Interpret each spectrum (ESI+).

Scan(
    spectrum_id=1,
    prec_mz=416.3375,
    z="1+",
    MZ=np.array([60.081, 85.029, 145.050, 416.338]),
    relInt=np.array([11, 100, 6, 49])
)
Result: [M+H]+ of CAR 16:0;O, C23H45NO5 (rule-based lipid annotation). It comes off at 5.8 min.
Assigned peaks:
  416.338 C23H46NO5+ (precursor)
  145.050 C6H9O4+
  85.029 C4H5O2+
  60.081 C3H10N+

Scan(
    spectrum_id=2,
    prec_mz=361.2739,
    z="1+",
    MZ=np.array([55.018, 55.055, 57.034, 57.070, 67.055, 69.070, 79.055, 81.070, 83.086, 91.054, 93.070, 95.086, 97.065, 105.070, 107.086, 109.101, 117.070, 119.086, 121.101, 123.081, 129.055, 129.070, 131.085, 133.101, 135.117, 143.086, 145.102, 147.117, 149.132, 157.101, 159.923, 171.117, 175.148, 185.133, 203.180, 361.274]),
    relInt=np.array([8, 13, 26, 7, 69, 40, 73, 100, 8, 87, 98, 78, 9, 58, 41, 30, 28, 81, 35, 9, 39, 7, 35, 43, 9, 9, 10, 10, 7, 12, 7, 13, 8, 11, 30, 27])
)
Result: The ion is C23H37O3+. Confidence 1.00. It comes off at 5.9 min.
Assigned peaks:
  361.274 C23H37O3+ (precursor)
  203.180 C15H23+
  185.133 C14H17+
  175.148 C13H19+
  171.117 C13H15+
  157.101 C12H13+
  149.132 C11H17+
  147.117 C11H15+
  145.102 C11H13+
  143.086 C11H11+
  135.117 C10H15+
  133.101 C10H13+
  131.085 C10H11+
  129.070 C10H9+
  129.055 C6H9O3+
  123.081 C8H11O+
  121.101 C9H13+
  119.086 C9H11+
  117.070 C9H9+
  109.101 C8H13+
  107.086 C8H11+
  105.070 C8H9+
  97.065 C6H9O+
  95.086 C7H11+
  93.070 C7H9+
  91.054 C7H7+
  83.086 C6H11+
  81.070 C6H9+
  79.055 C6H7+
  69.070 C5H9+
  67.055 C5H7+
  57.070 C4H9+
  57.034 C3H5O+
  55.055 C4H7+
  55.018 C3H3O+

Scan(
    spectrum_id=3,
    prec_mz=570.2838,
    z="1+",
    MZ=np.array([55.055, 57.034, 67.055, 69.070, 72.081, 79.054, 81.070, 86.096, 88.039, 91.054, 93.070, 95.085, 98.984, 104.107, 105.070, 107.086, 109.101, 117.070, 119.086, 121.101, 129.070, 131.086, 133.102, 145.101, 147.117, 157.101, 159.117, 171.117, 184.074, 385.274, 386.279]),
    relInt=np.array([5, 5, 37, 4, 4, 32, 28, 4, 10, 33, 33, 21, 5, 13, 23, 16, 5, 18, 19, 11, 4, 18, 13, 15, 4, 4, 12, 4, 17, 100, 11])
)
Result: Level 3: C28H44NO9P | [M+H]+ | LPS 22:6 or isomer. Class: lysophosphatidylserine. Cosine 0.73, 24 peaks. It comes off at 5.9 min.
Assigned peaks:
  385.274 C25H37O3+
  171.117 C13H15+
  159.117 C12H15+
  157.101 C12H13+
  147.117 C11H15+
  145.101 C11H13+
  133.102 C10H13+
  131.086 C10H11+
  129.070 C10H9+
  121.101 C9H13+
  119.086 C9H11+
  117.070 C9H9+
  109.101 C8H13+
  107.086 C8H11+
  105.070 C8H9+
  98.984 H4O4P+
  95.085 C7H11+
  93.070 C7H9+
  91.054 C7H7+

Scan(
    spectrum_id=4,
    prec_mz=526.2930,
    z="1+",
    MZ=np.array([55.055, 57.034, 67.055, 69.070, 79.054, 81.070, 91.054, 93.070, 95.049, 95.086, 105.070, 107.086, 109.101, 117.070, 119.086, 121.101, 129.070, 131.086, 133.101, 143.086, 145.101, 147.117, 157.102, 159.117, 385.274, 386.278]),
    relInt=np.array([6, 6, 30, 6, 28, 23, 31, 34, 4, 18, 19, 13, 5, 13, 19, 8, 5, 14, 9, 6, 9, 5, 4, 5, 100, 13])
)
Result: Level 3: LPE 22:6 | C27H44NO7P | [M+H]+. The chain is known only by its carbons and double bonds. It comes off at 5.9 min.
Assigned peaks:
  385.274 C25H37O3+
  159.117 C12H15+
  157.102 C12H13+
  147.117 C11H15+
  145.101 C11H13+
  143.086 C11H11+
  133.101 C10H13+
  131.086 C10H11+
  129.070 C10H9+
  121.101 C9H13+
  119.086 C9H11+
  117.070 C9H9+
  109.101 C8H13+
  107.086 C8H11+
  105.070 C8H9+
  95.086 C7H11+
  95.049 C6H7O+
  93.070 C7H9+
  91.054 C7H7+
  81.070 C6H9+
  79.054 C6H7+
  69.070 C5H9+
  67.055 C5H7+
  57.034 C3H5O+
  55.055 C4H7+

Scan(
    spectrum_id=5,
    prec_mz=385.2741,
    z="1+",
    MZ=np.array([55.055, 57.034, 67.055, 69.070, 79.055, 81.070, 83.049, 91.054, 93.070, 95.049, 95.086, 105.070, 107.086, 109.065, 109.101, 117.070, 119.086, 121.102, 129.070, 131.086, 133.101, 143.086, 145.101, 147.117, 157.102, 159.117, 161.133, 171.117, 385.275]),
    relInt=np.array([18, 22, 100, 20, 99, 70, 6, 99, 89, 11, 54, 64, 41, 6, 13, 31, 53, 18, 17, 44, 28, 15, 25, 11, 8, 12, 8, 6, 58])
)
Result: The ion is C25H37O3+. Confidence 0.99. It comes off at 5.9 min.
Assigned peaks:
  385.275 C25H37O3+ (precursor)
  171.117 C13H15+
  161.133 C12H17+
  159.117 C12H15+
  157.102 C12H13+
  147.117 C11H15+
  145.101 C11H13+
  143.086 C11H11+
  133.101 C10H13+
  131.086 C10H11+
  129.070 C10H9+
  121.102 C9H13+
  119.086 C9H11+
  117.070 C9H9+
  109.101 C8H13+
  109.065 C7H9O+
  107.086 C8H11+
  105.070 C8H9+
  95.086 C7H11+
  95.049 C6H7O+
  93.070 C7H9+
  91.054 C7H7+
  83.049 C5H7O+
  81.070 C6H9+
  79.055 C6H7+
  69.070 C5H9+
  67.055 C5H7+
  57.034 C3H5O+
  55.055 C4H7+

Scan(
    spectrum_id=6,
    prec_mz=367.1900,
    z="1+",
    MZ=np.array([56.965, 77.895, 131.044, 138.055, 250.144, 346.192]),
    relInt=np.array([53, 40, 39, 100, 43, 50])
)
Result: Unassigned. It comes off at 6.0 min.

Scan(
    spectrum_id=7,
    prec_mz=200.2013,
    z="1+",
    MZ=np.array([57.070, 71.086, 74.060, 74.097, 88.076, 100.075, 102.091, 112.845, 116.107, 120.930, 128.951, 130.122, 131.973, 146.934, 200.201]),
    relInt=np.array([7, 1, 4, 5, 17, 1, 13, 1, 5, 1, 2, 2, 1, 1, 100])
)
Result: Likely formula C12H25NO ([M+H]+, ion C12H26NO+). Likely class: Fatty Acyls. Confidence 0.98. It comes off at 6.0 min.
Assigned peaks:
  200.201 C12H26NO+ (precursor)
  130.122 C7H16NO+
  116.107 C6H14NO+
  102.091 C5H12NO+
  100.075 C5H10NO+
  88.076 C4H10NO+
  74.097 C4H12N+
  74.060 C3H8NO+
  71.086 C5H11+
  57.070 C4H9+
Chance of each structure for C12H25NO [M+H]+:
  Dodecanamide, CCCCCCCCCCCC(N)=O 38%
  N,N-Dimethyldecanamide, CCCCCCCCCC(=O)N(C)C 6%
  other 56%

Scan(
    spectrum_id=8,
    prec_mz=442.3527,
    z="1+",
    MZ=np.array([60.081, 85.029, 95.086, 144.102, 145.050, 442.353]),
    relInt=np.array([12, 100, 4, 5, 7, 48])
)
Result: Fragments are those of a acylcarnitine. Mass fits CAR 18:1;O, C25H47NO5, as [M+H]+. It comes off at 6.0 min.
Assigned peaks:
  442.353 C25H48NO5+ (precursor)
  145.050 C6H9O4+
  144.102 C7H14NO2+
  95.086 C7H11+
  85.029 C4H5O2+
  60.081 C3H10N+

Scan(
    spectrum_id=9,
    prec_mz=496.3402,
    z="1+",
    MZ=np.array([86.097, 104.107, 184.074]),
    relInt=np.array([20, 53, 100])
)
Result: [M+H]+ of LPC 16:0, C24H50NO7P (rule-based lipid annotation). It comes off at 6.0 min.
Assigned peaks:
  184.074 C5H15NO4P+
  104.107 C5H14NO+
  86.097 C5H12N+

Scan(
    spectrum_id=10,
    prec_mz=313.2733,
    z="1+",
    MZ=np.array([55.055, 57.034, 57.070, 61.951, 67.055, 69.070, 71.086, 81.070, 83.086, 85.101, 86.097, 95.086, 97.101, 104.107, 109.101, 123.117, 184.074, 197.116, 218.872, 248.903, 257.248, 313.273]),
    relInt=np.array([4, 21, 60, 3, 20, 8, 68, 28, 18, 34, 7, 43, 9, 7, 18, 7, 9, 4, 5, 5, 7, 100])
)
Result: Precursor ion composition C19H37O3+; no structure assigned. It comes off at 6.1 min.
Assigned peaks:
  313.273 C19H37O3+ (precursor)
  257.248 C16H33O2+
  123.117 C9H15+
  109.101 C8H13+
  97.101 C7H13+
  95.086 C7H11+
  85.101 C6H13+
  83.086 C6H11+
  81.070 C6H9+
  71.086 C5H11+
  69.070 C5H9+
  67.055 C5H7+
  57.070 C4H9+
  57.034 C3H5O+
  55.055 C4H7+

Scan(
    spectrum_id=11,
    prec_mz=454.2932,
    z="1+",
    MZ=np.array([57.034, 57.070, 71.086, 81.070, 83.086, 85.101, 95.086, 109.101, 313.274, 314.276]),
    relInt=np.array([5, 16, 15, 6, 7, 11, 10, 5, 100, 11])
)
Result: Lipid: LPE 16:0 (C21H44NO7P, [M+H]+). It comes off at 6.1 min.
Assigned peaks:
  313.274 C19H37O3+
  109.101 C8H13+
  95.086 C7H11+
  85.101 C6H13+
  83.086 C6H11+
  81.070 C6H9+
  71.086 C5H11+
  57.070 C4H9+
  57.034 C3H5O+

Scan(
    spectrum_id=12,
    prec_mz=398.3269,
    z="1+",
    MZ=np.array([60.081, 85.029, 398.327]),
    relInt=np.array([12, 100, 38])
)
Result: The ion is C23H44NO4+. Likely class: Fatty Acyls. Confidence 1.00. It comes off at 6.1 min.
Assigned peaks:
  398.327 C23H44NO4+ (precursor)
  85.029 C4H5O2+
  60.081 C3H10N+

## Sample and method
Organism or sample type: Mus musculus
Mass spectrometer: Q Exactive
Study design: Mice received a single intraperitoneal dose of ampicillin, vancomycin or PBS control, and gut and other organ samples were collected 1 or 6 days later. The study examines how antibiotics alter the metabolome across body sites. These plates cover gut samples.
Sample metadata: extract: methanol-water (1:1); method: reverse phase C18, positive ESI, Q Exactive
Study: ABX 3D Mouse Plates 1-16
Keywords: 3DMouse
Repository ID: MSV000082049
